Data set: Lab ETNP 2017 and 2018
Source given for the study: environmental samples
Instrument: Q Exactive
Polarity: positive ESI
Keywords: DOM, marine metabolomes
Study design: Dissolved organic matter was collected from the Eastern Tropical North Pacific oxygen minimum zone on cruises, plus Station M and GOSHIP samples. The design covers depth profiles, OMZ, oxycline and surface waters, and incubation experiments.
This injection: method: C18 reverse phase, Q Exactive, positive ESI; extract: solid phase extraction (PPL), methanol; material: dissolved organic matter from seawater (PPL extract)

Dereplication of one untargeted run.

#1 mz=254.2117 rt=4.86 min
254.212 100 C15H28NO2+ precursor
236.201 17 C15H26NO+
236.128 2
219.174 6 C15H23O+
208.207 10 C14H26N+
201.163 2 C15H21+
191.180 3 C14H23+
163.111 2
159.117 2 C12H15+
149.096 6
145.102 2
135.117 6 C10H15+
133.101 2 C10H13+
121.101 6 C9H13+
109.101 16 C8H13+
107.086 4 C8H11+
100.112 3
95.086 7 C7H11+
86.096 2
84.081 2
83.086 5 C6H11+
81.070 3 C6H9+
ID: Composition C15H28NO2+; not identified further.

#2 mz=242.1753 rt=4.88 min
242.175 100 C13H24NO3+ precursor
224.165 16 C13H22NO2+
214.180 6 C12H24NO2+
196.170 31 C12H22NO+
178.159 9 C12H20N+
161.132 2 C12H17+
154.086 2 C8H12NO2+
135.117 2 C10H15+
128.071 9 C6H10NO2+
108.081 1 C7H10N+
95.086 2 C7H11+
93.070 1 C7H9+
84.081 2 C5H10N+
82.065 2 C5H8N+
ID: Likely formula C13H23NO3 ([M+H]+, ion C13H24NO3+). Class: Carboxylic acids and derivatives.

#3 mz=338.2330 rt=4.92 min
338.234 100 C19H32NO4+ precursor
320.259 1
320.223 17 C19H30NO3+
320.186 1
302.212 16 C19H28NO2+
302.144 1
284.202 1 C19H26NO+
274.217 11 C18H28NO+
256.207 2 C18H26N+
250.938 1
232.928 1
203.108 1
201.127 1
194.154 1 C12H20NO+
175.112 3 C12H15O+
173.097 1
159.079 1
116.011 1
112.112 2 C7H14N+
96.081 1 C6H10N+
95.086 1 C7H11+
81.070 1 C6H9+
ID: Composition C19H32NO4+; not identified further.

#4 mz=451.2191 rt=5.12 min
434.193 100 C21H28N3O7+
390.203 10 C20H28N3O5+
372.192 23 C20H26N3O4+
363.192 32 C19H27N2O5+
345.181 45 C19H25N2O4+
256.144 7 C15H18N3O+
229.134 30 C14H17N2O+
ID: Tentative composition C21H31N4O7+.

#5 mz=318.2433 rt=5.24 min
318.243 100 C20H32NO2+ precursor
256.133 1
248.165 31 C15H22NO2+
247.157 4 C15H21NO2+•
ID: Tentative composition C20H32NO2+.

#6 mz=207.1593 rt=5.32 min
151.097 8 C6H15O4+
133.086 13 C6H13O3+
101.096 14 C6H13O+
89.060 100 C4H9O2+
83.086 6 C6H11+
ID: [M+H]+ of C10H22O4: Triethylene glycol monobutyl ether, CCCCOCCOCCOCCO.
Ranked candidates for C10H22O4 [M+H]+: Triethylene glycol monobutyl ether, CCCCOCCOCCOCCO, p=98% | none of these, p=2%

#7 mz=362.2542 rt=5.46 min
326.233 69 C18H32NO4+
308.222 43 C18H30NO3+
280.227 32 C17H30NO2+
269.212 14 C16H29O3+
251.201 100 C16H27O2+
233.190 40 C16H25O+
215.180 33 C16H23+
149.133 14 C11H17+
145.101 14 C11H13+
135.117 24 C10H15+
133.101 16 C10H13+
131.086 10 C10H11+
123.117 15 C9H15+
121.102 28 C9H13+
109.101 59 C8H13+
107.085 21 C8H11+
97.065 10 C6H9O+
95.086 71 C7H11+
93.070 18 C7H9+
81.070 55 C6H9+
79.055 13 C6H7+
76.040 92 C2H6NO2+
ID: Likely formula C18H35NO6 ([M+H]+, ion C18H36NO6+).
Ranked candidates for C18H35NO6 [M+H]+: O=C(O)CNC(=O)CCCCCCCC(O)C(O)CCCCCCO (in silico), p=16% | none of these, p=84%

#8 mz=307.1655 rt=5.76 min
307.166 47 C16H23N2O4+ precursor
290.139 26 C16H20NO4+
289.144 6
276.123 4 C15H18NO4+
262.144 15 C15H20NO3+
261.149 4
261.064 11
258.112 6 C15H16NO3+
232.134 7 C14H18NO2+
230.118 100 C14H16NO2+
208.097 5 C11H14NO3+
201.127 8 C14H17O+
187.112 4 C13H15O+
161.133 5 C12H17+
159.117 32 C12H15+
157.101 4 C12H13+
151.112 84 C10H15O+
137.096 5 C9H13O+
123.081 13 C8H11O+
100.076 4 C5H10NO+
83.049 43 C5H7O+
ID: Composition C16H23N2O4+; not identified further.

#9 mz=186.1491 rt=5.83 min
186.149 100 C10H20NO2+ precursor
154.123 35 C9H16NO+
137.096 99 C9H13O+
136.112 10 C9H14N+
134.097 15 C9H12N+
119.086 55 C9H11+
112.112 7 C7H14N+
109.101 86 C8H13+
100.076 4 C5H10NO+
95.086 84 C7H11+
95.049 5 C6H7O+
93.070 25 C7H9+
91.054 26 C7H7+
84.960 6
81.070 7 C6H9+
ID: Composition C10H20NO2+; not identified further.

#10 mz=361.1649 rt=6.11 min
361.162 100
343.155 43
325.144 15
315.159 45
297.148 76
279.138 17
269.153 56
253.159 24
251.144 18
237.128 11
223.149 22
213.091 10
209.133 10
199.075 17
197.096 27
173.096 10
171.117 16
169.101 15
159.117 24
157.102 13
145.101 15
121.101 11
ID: No confident match or formula.

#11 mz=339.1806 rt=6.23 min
339.179 58 C18H27O6+ precursor
321.171 45 C18H25O5+
303.159 62 C18H23O4+
285.148 58 C18H21O3+
275.164 37 C17H23O3+
257.154 48 C17H21O2+
239.143 16 C17H19O+
239.091 16 C12H15O5+
233.117 17 C14H17O3+
229.159 16 C16H21O+
215.107 39
213.163 21 C16H21+
211.148 20 C16H19+
175.112 22 C12H15O+
173.133 18 C13H17+
173.097 18 C12H13O+
171.117 100 C13H15+
157.102 25 C12H13+
149.096 16 C10H13O+
109.065 19 C7H9O+
107.086 17 C8H11+
83.086 39 C6H11+
ID: Likely formula C18H26O6 ([M+H]+, ion C18H27O6+).

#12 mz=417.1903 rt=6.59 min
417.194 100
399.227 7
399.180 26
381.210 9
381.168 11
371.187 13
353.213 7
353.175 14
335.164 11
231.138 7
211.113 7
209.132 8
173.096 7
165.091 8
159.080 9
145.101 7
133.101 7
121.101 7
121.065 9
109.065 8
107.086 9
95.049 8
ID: No annotation.

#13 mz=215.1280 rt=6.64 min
215.127 18 C11H19O4+ precursor
137.096 4 C9H13O+
125.060 5 C7H9O2+
123.081 100 C8H11O+
121.101 38 C9H13+
109.101 4 C8H13+
99.044 10 C5H7O2+
97.065 52 C6H9O+
95.086 11 C7H11+
79.054 4 C6H7+
ID: Composition C11H19O4+; not identified further.

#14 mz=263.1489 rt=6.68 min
231.122 6 C11H19O5+
205.083 8
191.091 24 C8H15O5+
173.081 23 C8H13O4+
159.065 70 C7H11O4+
141.055 6 C7H9O3+
119.034 9 C4H7O4+
101.023 100 C4H5O3+
91.075 30 C4H11O2+
ID: Composition C12H23O6+; not identified further.

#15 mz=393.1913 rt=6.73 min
393.190 100 C21H29O7+ precursor
375.180 46 C21H27O6+
357.169 25 C21H25O5+
347.187 13 C20H27O5+
329.175 24 C20H25O4+
315.159 16 C19H23O4+
311.164 25 C20H23O3+
297.149 13 C19H21O3+
287.165 14 C18H23O3+
283.170 17 C19H23O2+
269.154 16 C18H21O2+
241.123 12 C16H17O2+
209.133 12 C16H17+
173.133 12 C13H17+
171.118 11 C13H15+
161.096 14 C11H13O+
149.024 14 C8H5O3+
133.101 11 C10H13+
131.086 11 C10H11+
119.086 12 C9H11+
107.086 11 C8H11+
105.070 12 C8H9+
ID: Likely formula C21H28O7 ([M+H]+, ion C21H29O7+). Class: Prenol lipids.
Ranked candidates for C21H28O7 [M+H]+: CC1=CC(=O)C(O)C2(C)C1CC1OC(=O)C(O)C3C4(C)OCC13C2C(O)C4C, p=5% | CC1=CC(=O)C(O)C2(C)C1CC1OC(=O)C(C)C3C(C)C(O)C4(O)OCC13C42, p=4% | Nothospondin, COC1=C(C)C2CC(=O)OC3CC4C(C)C(O)C(O)C(=O)C4(C)C(C1=O)C32C, p=4% | none of these, p=87%

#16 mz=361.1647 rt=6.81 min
361.164 100 C20H25O6+ precursor
343.192 21
343.154 44 C20H23O5+
325.180 10
325.145 15 C20H21O4+
315.160 24 C19H23O4+
307.133 10 C20H19O3+
301.145 12
297.185 13
297.149 29 C19H21O3+
279.139 11 C19H19O2+
269.154 16 C18H21O2+
255.138 15 C17H19O2+
227.143 10 C16H19O+
215.106 9 C14H15O2+
209.132 14 C16H17+
171.117 9 C13H15+
169.102 9 C13H13+
161.096 10 C11H13O+
159.117 11 C12H15+
157.101 12 C12H13+
121.101 10 C9H13+
ID: Likely formula C20H24O6 ([M+H]+, ion C20H25O6+).

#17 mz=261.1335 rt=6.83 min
189.076 28 C8H13O5+
157.050 24 C7H9O4+
117.018 56 C4H5O4+
113.023 4 C5H5O3+
99.008 100 C4H3O3+
91.076 5 C4H11O2+
ID: Likely formula C12H20O6 ([M+H]+, ion C12H21O6+).

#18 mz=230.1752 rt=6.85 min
213.149 11 C12H21O3+
195.138 100 C12H19O2+
177.128 37 C12H17O+
153.128 5 C10H17O+
149.133 23 C11H17+
137.096 40 C9H13O+
135.117 6 C10H15+
121.101 27 C9H13+
119.086 7 C9H11+
111.080 6 C7H11O+
109.101 7 C8H13+
ID: Likely formula C12H20O3 ([M+NH4]+, ion C12H24NO3+).

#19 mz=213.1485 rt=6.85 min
195.138 51 C12H19O2+
177.128 48 C12H17O+
167.143 6 C11H19O+
159.117 11 C12H15+
155.107 5 C9H15O2+
153.127 8 C10H17O+
149.133 51 C11H17+
139.075 4 C8H11O2+
137.096 100 C9H13O+
135.117 14 C10H15+
121.101 62 C9H13+
119.086 16 C9H11+
111.081 19 C7H11O+
109.101 35 C8H13+
107.086 15 C8H11+
97.065 4 C6H9O+
95.086 7 C7H11+
93.070 11 C7H9+
85.065 8 C5H9O+
84.960 5
83.086 10 C6H11+
ID: Likely formula C12H20O3 ([M+H]+, ion C12H21O3+).

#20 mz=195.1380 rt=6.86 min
195.138 37 C12H19O2+ precursor
177.128 30 C12H17O+
159.117 8 C12H15+
153.128 5 C10H17O+
149.133 23 C11H17+
137.096 100 C9H13O+
136.048 9
135.117 16 C10H15+
121.101 82 C9H13+
119.086 20 C9H11+
111.081 15 C7H11O+
109.101 13 C8H13+
107.086 14 C8H11+
95.086 4 C7H11+
93.070 14 C7H9+
89.060 4
85.065 11 C5H9O+
83.086 4 C6H11+
ID: Composition C12H19O2+; not identified further. Co-elutes with 18, which gives this ion as a fragment: possibly formed in the source.

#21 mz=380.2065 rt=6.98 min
363.180 62 C20H27O6+
362.198 17
345.210 10
345.170 100 C20H25O5+
327.159 41 C20H23O4+
317.175 45 C19H25O4+
303.157 13
299.164 53 C19H23O3+
285.149 17 C18H21O3+
283.169 11 C19H23O2+
281.153 15 C19H21O2+
271.168 15 C18H23O2+
271.133 13 C17H19O3+
257.154 12 C17H21O2+
248.166 11 C15H22NO2+
243.137 12 C16H19O2+
220.170 52 C14H22NO+
189.128 13 C13H17O+
185.133 11 C14H17+
171.117 14 C13H15+
107.086 11 C8H11+
97.065 12 C6H9O+
ID: Composition C20H30NO6+; not identified further.

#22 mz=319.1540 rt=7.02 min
319.155 45 C18H23O5+ precursor
301.144 100 C18H21O4+
283.133 29 C18H19O3+
273.149 20 C17H21O3+
259.133 39 C16H19O3+
259.097 23 C15H15O4+
257.154 10 C17H21O2+
255.138 71 C17H19O2+
241.123 70 C16H17O2+
239.143 14 C17H19O+
237.128 10 C17H17O+
227.143 16 C16H19O+
223.112 12 C16H15O+
213.127 41 C15H17O+
199.112 33 C14H15O+
197.096 8 C14H13O+
195.117 10 C15H15+
185.132 8 C14H17+
181.102 9 C14H13+
171.117 9 C13H15+
147.080 10 C10H11O+
135.080 11 C9H11O+
ID: Composition C18H23O5+; not identified further.

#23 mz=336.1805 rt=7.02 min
319.154 82 C18H23O5+
301.144 100 C18H21O4+
283.133 17 C18H19O3+
273.149 8 C17H21O3+
259.133 20 C16H19O3+
259.097 9 C15H15O4+
257.154 6 C17H21O2+
255.138 43 C17H19O2+
241.123 31 C16H17O2+
239.143 8 C17H19O+
237.128 4 C17H17O+
227.143 5 C16H19O+
213.128 12 C15H17O+
199.112 11 C14H15O+
135.081 5 C9H11O+
ID: Likely formula C18H22O5 ([M+NH4]+, ion C18H26NO5+).

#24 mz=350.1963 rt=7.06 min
350.197 98 C19H28NO5+ precursor
333.170 22 C19H25O5+
332.187 23 C19H26NO4+
315.158 12 C19H23O4+
304.191 57 C18H26NO3+
287.165 9 C18H23O3+
286.180 49 C18H24NO2+
269.154 8 C18H21O2+
268.170 25 C18H22NO+
260.201 76 C17H26NO+
258.185 8 C17H24NO+
241.159 55 C17H21O+
240.175 5 C17H22N+
225.165 8 C17H21+
223.148 17 C17H19+
215.180 31 C16H23+
213.164 40 C16H21+
211.148 5 C16H19+
183.117 7 C14H15+
173.133 100 C13H17+
171.117 10 C13H15+
159.117 22 C12H15+
ID: Composition C19H28NO5+; not identified further.

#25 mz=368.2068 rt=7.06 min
368.209 16 C19H30NO6+ precursor
351.178 8
333.170 68 C19H25O5+
315.160 12 C19H23O4+
305.175 6 C18H25O4+
287.164 100 C18H23O3+
259.169 6 C17H23O2+
ID: Likely formula C19H26O6 ([M+NH4]+, ion C19H30NO6+).
